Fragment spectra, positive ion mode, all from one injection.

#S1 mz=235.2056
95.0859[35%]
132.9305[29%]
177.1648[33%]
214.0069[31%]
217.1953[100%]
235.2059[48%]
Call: The ion is C16H27O+. tR 23.1 min. CE 25.
Chance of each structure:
- 0.12 C=C1C2CC(CC2C2CCCC(O)C2)C1(C)C as [M+H]+
- 0.04 CC1CC(O)C2C3(C)CCC(CC12C)C(C)(C)O3 as [M+H-H2O]+
- 0.04 CC12CCCC3CC1C1(CCCC1)C(O)C32C as [M+H]+
- 0.80 something else
Fragment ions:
- 95.0859 C7H11+ (loss of C9H16O)
- 177.1648 C13H21+ (loss of C3H6O)
- 217.1953 C16H25+ (loss of H2O)
- 235.2059 precursor

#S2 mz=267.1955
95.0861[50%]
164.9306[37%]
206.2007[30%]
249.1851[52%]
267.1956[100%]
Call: The ion is C16H27O3+. tR 24.0 min. CE 25.
Chance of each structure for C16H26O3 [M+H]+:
- 0.30 CC1CCC2C(C)COC3CC4(C)CCC1C32OO4
- 0.14 Malfilanol B, COC(=O)C1=CC2CC(C)(C)CCC(C)(O)C2CC1
- 0.04 OC1CCCC12CCCC21OC2CCCCCC2O1
- 0.52 something else
Fragment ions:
- 95.0861 C7H11+ (loss of C9H16O3)
- 249.1851 C16H25O2+ (loss of H2O)
- 267.1956 precursor

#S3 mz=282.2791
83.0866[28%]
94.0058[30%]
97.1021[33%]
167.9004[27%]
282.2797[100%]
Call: The ion is C18H36NO+. tR 23.1 min. CE 25.
Fragment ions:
- 83.0866 C6H11+ (loss of C12H25NO)
- 97.1021 C7H13+ (loss of C11H23NO)
- 282.2797 precursor

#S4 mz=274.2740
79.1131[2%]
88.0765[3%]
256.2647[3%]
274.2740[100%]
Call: The ion is C16H36NO2+. tR 23.3 min. CE 25.
Chance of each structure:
- 0.30 Palmitic acid, CCCCCCCCCCCCCCCC(=O)O as [M+NH4]+
- 0.10 Lauryldiethanolamine, CCCCCCCCCCCCN(CCO)CCO as [M+H]+
- 0.60 something else
Fragment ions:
- 88.0765 C4H10NO+ (loss of C12H26O)
- 256.2647 C16H34NO+ (loss of H2O)
- 274.2740 precursor

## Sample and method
MS platform: Thermo Q Exactive Orbitrap
Method: positive ion mode
Run type: pooled QC
Run details: material: Renal cancer cells (RCC4); sample source: Renal cancer cells (RCC4) Factor Value[Ion
Data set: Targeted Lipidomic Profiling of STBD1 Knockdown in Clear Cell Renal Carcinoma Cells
